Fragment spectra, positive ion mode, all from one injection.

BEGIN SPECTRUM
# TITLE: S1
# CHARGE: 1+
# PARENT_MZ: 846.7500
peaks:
93.0700 / 0.03
95.0856 / 0.16 (C7H11+)
97.1012 / 0.10 (C7H13+)
107.0856 / 0.04
109.1012 / 0.11 (C8H13+)
111.1168 / 0.06 (C8H15+)
121.1011 / 0.12 (C9H13+)
123.1169 / 0.09 (C9H15+)
124.9998 / 0.02
135.1167 / 0.13 (C10H15+)
137.1324 / 0.06 (C10H17+)
149.1323 / 0.06 (C11H17+)
151.1483 / 0.02
153.1273 / 0.02
163.1480 / 0.03
184.0732 / 0.96
185.0768 / 0.03
219.2106 / 0.07 (C16H27+)
237.2210 / 0.19 (C16H29O+)
247.2420 / 0.03
263.2367 / 0.02
265.2523 / 0.11 (C18H33O+)
311.2580 / 0.04 (C19H35O3+)
339.2885 / 0.03
547.4715 / 0.61 (C35H63O4+)
549.4866 / 0.17 (C35H65O4+)
573.4866 / 0.07 (C37H65O4+)
575.5025 / 1.00 (C37H67O4+)
601.5186 / 0.08 (C39H69O4+)
603.5350 / 0.02
END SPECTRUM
[M+NH4]+ of TG 50:3, C53H96O6 (rule-based lipid annotation). Sum composition; the individual chains are not resolved. RT = 4157 s

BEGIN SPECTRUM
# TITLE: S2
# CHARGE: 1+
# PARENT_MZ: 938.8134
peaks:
91.0542 / 0.39 (C7H7+)
93.0699 / 0.40 (C7H9+)
95.0855 / 1.00 (C7H11+)
97.1012 / 0.41 (C7H13+)
105.0698 / 0.27 (C8H9+)
107.0855 / 0.25 (C8H11+)
109.1012 / 0.66 (C8H13+)
111.1167 / 0.15 (C8H15+)
117.0698 / 0.28 (C9H9+)
119.0855 / 0.34 (C9H11+)
121.1011 / 0.50 (C9H13+)
123.1167 / 0.28 (C9H15+)
129.0697 / 0.12 (C10H9+)
131.0854 / 0.43 (C10H11+)
133.1011 / 0.26 (C10H13+)
135.1166 / 0.35 (C10H15+)
137.1323 / 0.12 (C10H17+)
143.0853 / 0.11 (C11H11+)
145.1009 / 0.31 (C11H13+)
147.1166 / 0.15 (C11H15+)
149.1322 / 0.16 (C11H17+)
151.1480 / 0.09 (C11H19+)
157.1010 / 0.11 (C12H13+)
159.1168 / 0.26 (C12H15+)
161.1326 / 0.13 (C12H17+)
171.1166 / 0.15 (C13H15+)
173.1322 / 0.16 (C13H17+)
175.1476 / 0.08 (C13H19+)
185.1320 / 0.10 (C14H17+)
187.1476 / 0.09 (C14H19+)
201.1633 / 0.20 (C15H21+)
213.1637 / 0.08 (C16H21+)
313.2516 / 0.14 (C22H33O+)
591.5338 / 0.28 (C38H71O4+)
639.5347 / 0.09 (C42H71O4+)
920.9308 / 0.10
END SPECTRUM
triacylglycerol; TG 57:6; C60H104O6; [M+NH4]+. Sum composition; the individual chains are not resolved. RT = 4231 s

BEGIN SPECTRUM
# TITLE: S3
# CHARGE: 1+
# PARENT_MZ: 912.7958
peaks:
91.0542 / 0.19 (C7H7+)
93.0699 / 0.20 (C7H9+)
95.0855 / 0.66 (C7H11+)
97.1012 / 0.31 (C7H13+)
105.0699 / 0.19 (C8H9+)
107.0854 / 0.19 (C8H11+)
109.1011 / 0.52 (C8H13+)
111.1169 / 0.15 (C8H15+)
117.0697 / 0.17 (C9H9+)
119.0854 / 0.25 (C9H11+)
121.1011 / 0.31 (C9H13+)
123.1168 / 0.38 (C9H15+)
131.0854 / 0.28 (C10H11+)
133.1011 / 0.21 (C10H13+)
135.1167 / 0.26 (C10H15+)
137.1323 / 0.15 (C10H17+)
145.1010 / 0.18 (C11H13+)
147.1168 / 0.15 (C11H15+)
173.1321 / 0.13 (C13H17+)
184.0730 / 0.31
201.1633 / 0.20 (C15H21+)
203.1792 / 0.19 (C15H23+)
239.2373 / 0.15 (C16H31O+)
313.2517 / 0.22 (C22H33O+)
313.2714 / 0.17 (C19H37O3+)
327.2884 / 0.19 (C20H39O3+)
339.2894 / 0.13 (C21H39O3+)
563.5024 / 0.28 (C36H67O4+)
565.5177 / 1.00 (C36H69O4+)
589.5203 / 0.14 (C38H69O4+)
591.5339 / 0.35 (C38H71O4+)
611.5021 / 0.12 (C40H67O4+)
613.5189 / 0.17 (C40H69O4+)
625.5182 / 0.57 (C41H69O4+)
627.5349 / 0.15 (C41H71O4+)
639.5337 / 0.64 (C42H71O4+)
END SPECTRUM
Lipid: TG 55:5 (C58H102O6, [M+NH4]+). Sum composition; the individual chains are not resolved. RT = 4223 s

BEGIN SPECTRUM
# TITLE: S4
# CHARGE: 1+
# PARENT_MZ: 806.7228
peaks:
95.0855 / 0.08 (C7H11+)
97.1011 / 0.06 (C7H13+)
109.1011 / 0.07 (C8H13+)
111.0808 / 0.02
111.1170 / 0.03
121.1009 / 0.06 (C9H13+)
123.1167 / 0.06 (C9H15+)
124.9996 / 0.02
135.1166 / 0.06 (C10H15+)
137.1322 / 0.04 (C10H17+)
146.9816 / 0.03
149.1323 / 0.03
184.0731 / 1.00
185.0761 / 0.06
186.0771 / 0.03
219.2106 / 0.04
237.2216 / 0.04 (C16H29O+)
251.2379 / 0.02
299.2568 / 0.04
311.2576 / 0.03
507.4386 / 0.05 (C32H59O4+)
509.4560 / 0.03
521.4559 / 0.07 (C33H61O4+)
533.4542 / 0.07 (C34H61O4+)
534.6000 / 0.03
535.4709 / 0.24 (C34H63O4+)
547.4711 / 0.07 (C35H63O4+)
548.5696 / 0.02
549.4887 / 0.07 (C35H65O4+)
549.5788 / 0.06
550.5991 / 0.04
561.4841 / 0.07 (C36H65O4+)
563.5032 / 0.03
682.6467 / 0.03
787.8488 / 0.05
END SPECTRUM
[M+NH4]+ of TG 47:2, C50H92O6 (rule-based lipid annotation). Only the total of carbons and double bonds is known. RT = 4135 s

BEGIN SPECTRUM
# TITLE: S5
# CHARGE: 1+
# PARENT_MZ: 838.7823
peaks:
95.0856 / 0.16 (C7H11+)
97.1012 / 0.09 (C7H13+)
109.1011 / 0.14 (C8H13+)
111.1167 / 0.05 (C8H15+)
123.1168 / 0.11 (C9H15+)
125.1321 / 0.02
137.1322 / 0.06 (C10H17+)
151.1479 / 0.03
184.0731 / 0.19
239.2366 / 0.11 (C16H31O+)
253.2517 / 0.03
537.4869 / 0.21 (C34H65O4+)
551.5024 / 0.55 (C35H67O4+)
565.5178 / 1.00 (C36H69O4+)
579.5333 / 0.16 (C37H71O4+)
593.5480 / 0.05 (C38H73O4+)
609.6702 / 0.02
655.6198 / 0.03
773.5405 / 0.02
820.8390 / 0.03
END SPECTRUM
Lipid: TG 49:0 (C52H100O6, [M+NH4]+). RT = 4266 s

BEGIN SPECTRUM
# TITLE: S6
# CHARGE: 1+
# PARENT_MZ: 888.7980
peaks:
93.0698 / 0.05 (C7H9+)
95.0856 / 0.29 (C7H11+)
97.1012 / 0.15 (C7H13+)
107.0856 / 0.06 (C8H11+)
109.1012 / 0.20 (C8H13+)
111.0805 / 0.02
111.1168 / 0.09 (C8H15+)
121.1011 / 0.18 (C9H13+)
123.1168 / 0.11 (C9H15+)
125.1323 / 0.03
135.1167 / 0.17 (C10H15+)
137.1323 / 0.07 (C10H17+)
149.1322 / 0.09 (C11H17+)
151.1479 / 0.04 (C11H19+)
153.1270 / 0.03
163.1481 / 0.05 (C12H19+)
165.1636 / 0.03
184.0730 / 0.03
233.2262 / 0.04
247.2415 / 0.07 (C18H31+)
251.2366 / 0.11 (C17H31O+)
263.2360 / 0.03
265.2523 / 0.20 (C18H33O+)
339.2891 / 0.09 (C21H39O3+)
561.4871 / 0.04 (C36H65O4+)
563.5013 / 0.03
565.5184 / 0.03
575.5015 / 0.11 (C37H67O4+)
577.5194 / 0.06 (C37H69O4+)
587.5026 / 0.03
589.5183 / 1.00 (C38H69O4+)
591.5339 / 0.19 (C38H71O4+)
601.5172 / 0.13 (C39H69O4+)
603.5339 / 0.49 (C39H71O4+)
615.5325 / 0.11 (C40H71O4+)
617.5488 / 0.10 (C40H73O4+)
END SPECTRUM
Lipid: TG 53:3 (C56H102O6, [M+NH4]+). RT = 4235 s

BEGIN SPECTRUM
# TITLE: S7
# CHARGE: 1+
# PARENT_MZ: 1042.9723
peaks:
93.0696 / 0.03
95.0855 / 0.15 (C7H11+)
97.1012 / 0.11 (C7H13+)
109.1012 / 0.13 (C8H13+)
111.1169 / 0.07 (C8H15+)
121.1011 / 0.08 (C9H13+)
123.1168 / 0.08 (C9H15+)
135.1166 / 0.10 (C10H15+)
137.1322 / 0.03
149.1322 / 0.05 (C11H17+)
163.1478 / 0.03
293.2844 / 0.11 (C20H37O+)
303.3037 / 0.04 (C22H39+)
321.3148 / 0.17 (C22H41O+)
395.3476 / 0.04
659.5963 / 0.05 (C43H79O4+)
687.6276 / 1.00 (C45H83O4+)
715.6583 / 0.58 (C47H87O4+)
743.6890 / 0.03
END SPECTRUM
C67H128NO6+; most likely C67H124O6 as [M+NH4]+. No structure assigned. Class: Glycerolipids. Confidence 0.99. RT = 4425 s

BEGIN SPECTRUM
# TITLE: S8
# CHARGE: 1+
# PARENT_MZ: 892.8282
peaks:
93.0698 / 0.07 (C7H9+)
95.0855 / 1.00 (C7H11+)
97.1012 / 0.53 (C7H13+)
107.0854 / 0.07 (C8H11+)
109.1011 / 0.73 (C8H13+)
111.1168 / 0.26 (C8H15+)
121.1011 / 0.24 (C9H13+)
123.1167 / 0.38 (C9H15+)
125.1325 / 0.06 (C9H17+)
135.1165 / 0.20 (C10H15+)
137.1322 / 0.17 (C10H17+)
149.1324 / 0.12 (C11H17+)
151.1481 / 0.07 (C11H19+)
163.1479 / 0.05 (C12H19+)
165.1637 / 0.04
177.1635 / 0.03
184.0732 / 0.14
239.2363 / 0.07 (C16H31O+)
247.2416 / 0.08 (C18H31+)
253.2516 / 0.05 (C17H33O+)
265.2518 / 0.14 (C18H33O+)
267.2677 / 0.08 (C18H35O+)
279.2697 / 0.03
313.2724 / 0.03
339.2877 / 0.03
341.3056 / 0.06 (C21H41O3+)
565.5222 / 0.05 (C36H69O4+)
577.5182 / 0.08 (C37H69O4+)
579.5330 / 0.13 (C37H71O4+)
591.5333 / 0.51 (C38H71O4+)
593.5485 / 0.36 (C38H73O4+)
605.5495 / 0.30 (C39H73O4+)
607.5637 / 0.04 (C39H75O4+)
619.5642 / 0.22 (C40H75O4+)
633.5727 / 0.03
874.8820 / 0.04
END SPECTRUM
[M+NH4]+ of TG 53:1, C56H106O6 (rule-based lipid annotation). RT = 4309 s

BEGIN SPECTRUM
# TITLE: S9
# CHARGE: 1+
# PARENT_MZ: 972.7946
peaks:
91.0543 / 0.47 (C7H7+)
93.0699 / 0.35 (C7H9+)
95.0856 / 0.53 (C7H11+)
97.1012 / 0.12 (C7H13+)
105.0699 / 0.37 (C8H9+)
107.0855 / 0.27 (C8H11+)
109.1012 / 0.36 (C8H13+)
117.0699 / 0.36 (C9H9+)
119.0855 / 0.41 (C9H11+)
121.1011 / 0.36 (C9H13+)
123.1168 / 0.17 (C9H15+)
129.0699 / 0.14 (C10H9+)
131.0855 / 0.52 (C10H11+)
133.1011 / 0.37 (C10H13+)
135.1167 / 0.26 (C10H15+)
143.0854 / 0.15 (C11H11+)
145.1011 / 0.36 (C11H13+)
147.1167 / 0.23 (C11H15+)
149.1323 / 0.11 (C11H17+)
157.1011 / 0.14 (C12H13+)
159.1168 / 0.27 (C12H15+)
161.1324 / 0.18 (C12H17+)
171.1166 / 0.16 (C13H15+)
173.1323 / 0.27 (C13H17+)
175.1478 / 0.13 (C13H19+)
184.0731 / 0.37
185.1323 / 0.14 (C14H17+)
187.1479 / 0.14 (C14H19+)
199.1478 / 0.13 (C15H19+)
201.1635 / 0.31 (C15H21+)
203.1791 / 0.13 (C15H23+)
213.1634 / 0.11 (C16H21+)
313.2515 / 0.21 (C22H33O+)
625.5188 / 1.00 (C41H69O4+)
651.5339 / 0.16 (C43H71O4+)
699.5341 / 0.26 (C47H71O4+)
END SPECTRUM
triacylglycerol; TG 60:10; C63H102O6; [M+NH4]+. Sum composition; the individual chains are not resolved. RT = 4153 s

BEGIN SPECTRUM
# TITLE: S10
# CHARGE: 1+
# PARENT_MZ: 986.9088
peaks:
93.0699 / 0.04 (C7H9+)
95.0856 / 0.28 (C7H11+)
97.1012 / 0.19 (C7H13+)
107.0854 / 0.05 (C8H11+)
109.1012 / 0.21 (C8H13+)
111.1168 / 0.12 (C8H15+)
121.1011 / 0.18 (C9H13+)
123.1168 / 0.14 (C9H15+)
125.1324 / 0.03
135.1167 / 0.18 (C10H15+)
137.1323 / 0.06 (C10H17+)
149.1323 / 0.10 (C11H17+)
151.1478 / 0.04
163.1479 / 0.05 (C12H19+)
237.2211 / 0.05 (C16H29O+)
247.2417 / 0.04 (C18H31+)
265.2523 / 0.12 (C18H33O+)
275.2731 / 0.06 (C20H35+)
293.2838 / 0.19 (C20H37O+)
303.3042 / 0.04 (C22H39+)
321.3147 / 0.19 (C22H41O+)
339.2889 / 0.03
367.3205 / 0.05 (C23H43O3+)
395.3521 / 0.04
575.5011 / 0.03
577.5184 / 0.04 (C37H69O4+)
603.5337 / 0.12 (C39H71O4+)
631.5655 / 0.88 (C41H75O4+)
632.5698 / 0.13
659.5968 / 1.00 (C43H79O4+)
660.6000 / 0.16
687.6275 / 0.69 (C45H83O4+)
688.6322 / 0.12
713.6442 / 0.04 (C47H85O4+)
715.6581 / 0.27 (C47H87O4+)
716.6631 / 0.05
END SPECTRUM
Lipid: TG 60:3 (C63H116O6, [M+NH4]+). RT = 4363 s

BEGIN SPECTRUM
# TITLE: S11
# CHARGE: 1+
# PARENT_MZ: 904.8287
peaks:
93.0700 / 0.04
95.0854 / 0.33 (C7H11+)
97.1011 / 0.18 (C7H13+)
107.0854 / 0.03
109.1011 / 0.26 (C8H13+)
111.1165 / 0.08 (C8H15+)
121.1008 / 0.12 (C9H13+)
123.1166 / 0.16 (C9H15+)
125.1322 / 0.03
135.1164 / 0.15 (C10H15+)
137.1323 / 0.09 (C10H17+)
149.1322 / 0.06 (C11H17+)
151.1477 / 0.04 (C11H19+)
163.1480 / 0.03
165.1632 / 0.03
184.0730 / 0.06
239.2361 / 0.05 (C16H31O+)
247.2412 / 0.07 (C18H31+)
263.2354 / 0.05 (C18H31O+)
265.2519 / 0.17 (C18H33O+)
267.2673 / 0.10 (C18H35O+)
275.2737 / 0.02
293.2824 / 0.04 (C20H37O+)
313.2730 / 0.03
339.2890 / 0.05 (C21H39O3+)
341.3040 / 0.06 (C21H41O3+)
549.4844 / 0.08 (C35H65O4+)
575.5002 / 0.10 (C37H67O4+)
577.5171 / 0.26 (C37H69O4+)
579.5325 / 0.15 (C37H71O4+)
603.5332 / 0.91 (C39H71O4+)
605.5480 / 1.00 (C39H73O4+)
607.5656 / 0.25 (C39H75O4+)
631.5647 / 0.33 (C41H75O4+)
633.5794 / 0.10 (C41H77O4+)
659.5950 / 0.08 (C43H79O4+)
END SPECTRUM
Lipid: TG 54:2 (C57H106O6, [M+NH4]+). RT = 4312 s

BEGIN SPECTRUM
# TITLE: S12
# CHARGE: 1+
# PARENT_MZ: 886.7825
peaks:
93.0699 / 0.27 (C7H9+)
95.0856 / 1.00 (C7H11+)
97.1012 / 0.38 (C7H13+)
107.0856 / 0.25 (C8H11+)
109.1012 / 0.69 (C8H13+)
111.1169 / 0.22 (C8H15+)
119.0854 / 0.13 (C9H11+)
121.1011 / 0.61 (C9H13+)
123.1168 / 0.46 (C9H15+)
133.1010 / 0.15 (C10H13+)
135.1168 / 0.45 (C10H15+)
137.1323 / 0.28 (C10H17+)
147.1168 / 0.14 (C11H15+)
149.1324 / 0.22 (C11H17+)
151.1478 / 0.17 (C11H19+)
161.1327 / 0.13 (C12H17+)
163.1481 / 0.23 (C12H19+)
184.0732 / 0.78
239.2369 / 0.13 (C16H31O+)
251.2367 / 0.18 (C17H31O+)
263.2368 / 0.19 (C18H31O+)
265.2526 / 0.21 (C18H33O+)
289.2521 / 0.25 (C20H33O+)
313.2742 / 0.13 (C19H37O3+)
339.2892 / 0.15 (C21H39O3+)
549.4871 / 0.14 (C35H65O4+)
563.5027 / 0.96 (C36H67O4+)
575.5036 / 0.22 (C37H67O4+)
587.5030 / 0.82 (C38H67O4+)
589.5184 / 0.94 (C38H69O4+)
599.5028 / 0.40 (C39H67O4+)
601.5186 / 0.77 (C39H69O4+)
613.5182 / 0.57 (C40H69O4+)
615.5341 / 0.28 (C40H71O4+)
627.5345 / 0.24 (C41H71O4+)
868.9069 / 0.17
END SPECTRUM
Level 3: TG 53:4 | C56H100O6 | [M+NH4]+. RT = 4205 s

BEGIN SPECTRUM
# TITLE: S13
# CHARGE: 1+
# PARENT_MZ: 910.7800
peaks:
91.0543 / 0.23 (C7H7+)
93.0699 / 0.25 (C7H9+)
95.0856 / 0.64 (C7H11+)
97.1013 / 0.26 (C7H13+)
105.0699 / 0.19 (C8H9+)
107.0856 / 0.20 (C8H11+)
109.1012 / 0.44 (C8H13+)
117.0698 / 0.18 (C9H9+)
119.0856 / 0.24 (C9H11+)
121.1012 / 0.41 (C9H13+)
123.1168 / 0.25 (C9H15+)
131.0854 / 0.31 (C10H11+)
133.1011 / 0.20 (C10H13+)
135.1168 / 0.32 (C10H15+)
145.1010 / 0.21 (C11H13+)
147.1168 / 0.14 (C11H15+)
149.1324 / 0.16 (C11H17+)
159.1166 / 0.20 (C12H15+)
161.1324 / 0.16 (C12H17+)
173.1324 / 0.18 (C13H17+)
184.0732 / 0.32
201.1634 / 0.28 (C15H21+)
251.2368 / 0.15 (C17H31O+)
313.2513 / 0.21 (C22H33O+)
313.2707 / 0.15
325.2738 / 0.15 (C20H37O3+)
339.2894 / 0.16 (C21H39O3+)
563.5029 / 1.00 (C36H67O4+)
577.5180 / 0.24 (C37H69O4+)
589.5192 / 0.28 (C38H69O4+)
591.5345 / 0.16 (C38H71O4+)
611.5032 / 0.28 (C40H67O4+)
625.5191 / 0.45 (C41H69O4+)
637.5182 / 0.44 (C42H69O4+)
639.5324 / 0.14 (C42H71O4+)
651.5348 / 0.14 (C43H71O4+)
END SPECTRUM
triacylglycerol; TG 55:6; C58H100O6; [M+NH4]+. Only the total of carbons and double bonds is known. RT = 4186 s

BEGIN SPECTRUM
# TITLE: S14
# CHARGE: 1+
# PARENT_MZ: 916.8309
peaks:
93.0699 / 0.06 (C7H9+)
95.0855 / 0.39 (C7H11+)
97.1011 / 0.21 (C7H13+)
107.0854 / 0.07 (C8H11+)
109.1011 / 0.28 (C8H13+)
111.1169 / 0.10 (C8H15+)
121.1010 / 0.22 (C9H13+)
123.1167 / 0.21 (C9H15+)
135.1166 / 0.20 (C10H15+)
137.1322 / 0.09 (C10H17+)
149.1322 / 0.14 (C11H17+)
151.1477 / 0.06 (C11H19+)
163.1478 / 0.07 (C12H19+)
233.2260 / 0.04 (C17H29+)
247.2407 / 0.05 (C18H31+)
251.2366 / 0.06 (C17H31O+)
265.2522 / 0.20 (C18H33O+)
279.2678 / 0.07 (C19H35O+)
293.2828 / 0.05 (C20H37O+)
339.2888 / 0.09 (C21H39O3+)
367.3210 / 0.05 (C23H43O3+)
561.4857 / 0.08 (C36H65O4+)
577.5189 / 0.09 (C37H69O4+)
589.5181 / 0.23 (C38H69O4+)
591.5346 / 0.16 (C38H71O4+)
593.5493 / 0.09 (C38H73O4+)
601.5182 / 0.05 (C39H69O4+)
603.5336 / 0.39 (C39H71O4+)
605.5481 / 0.14 (C39H73O4+)
615.5330 / 0.32 (C40H71O4+)
617.5485 / 1.00 (C40H73O4+)
619.5637 / 0.16 (C40H75O4+)
629.5478 / 0.20 (C41H73O4+)
631.5653 / 0.32 (C41H75O4+)
643.5643 / 0.19 (C42H75O4+)
645.5784 / 0.11 (C42H77O4+)
END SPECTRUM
[M+NH4]+ of TG 55:3, C58H106O6 (rule-based lipid annotation). RT = 4282 s

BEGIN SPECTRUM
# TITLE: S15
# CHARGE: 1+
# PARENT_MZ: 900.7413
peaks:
184.0730 / 0.58 (C5H15NO4P+)
486.6515 / 0.05
504.5523 / 0.05 (C35H70N+)
598.7493 / 0.05
601.6271 / 0.22 (C42H81O+)
603.5919 / 0.07
607.6882 / 0.07
615.5627 / 0.06
624.0587 / 0.06
683.1903 / 0.09
715.9839 / 0.07
783.7755 / 0.09 (C50H103O5+)
790.8585 / 0.07
791.7417 / 0.06
797.3701 / 0.07
798.2318 / 0.05
812.2256 / 0.07
812.9885 / 0.07
814.7993 / 0.07
826.8582 / 0.06
837.8684 / 0.07
840.9008 / 0.37
841.8368 / 0.14
842.9410 / 0.24
843.6437 / 0.09
845.8975 / 0.05
846.6566 / 0.05
847.2659 / 0.10
857.6401 / 0.12
865.0487 / 0.28
866.1744 / 0.10
871.1830 / 0.05
882.2471 / 0.18
883.0490 / 1.00
883.9343 / 0.47
885.0023 / 0.07
END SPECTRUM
Level 3: PC 44:1 | C52H102NO8P | [M+H]+. Only the total of carbons and double bonds is known. RT = 5157 s

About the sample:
Sample origin: Homo sapiens
Acquired on: LTQ Orbitrap Velos
Treatment: mock infection (control)
Material: primary lung fibroblasts
Time: 24 h
Method: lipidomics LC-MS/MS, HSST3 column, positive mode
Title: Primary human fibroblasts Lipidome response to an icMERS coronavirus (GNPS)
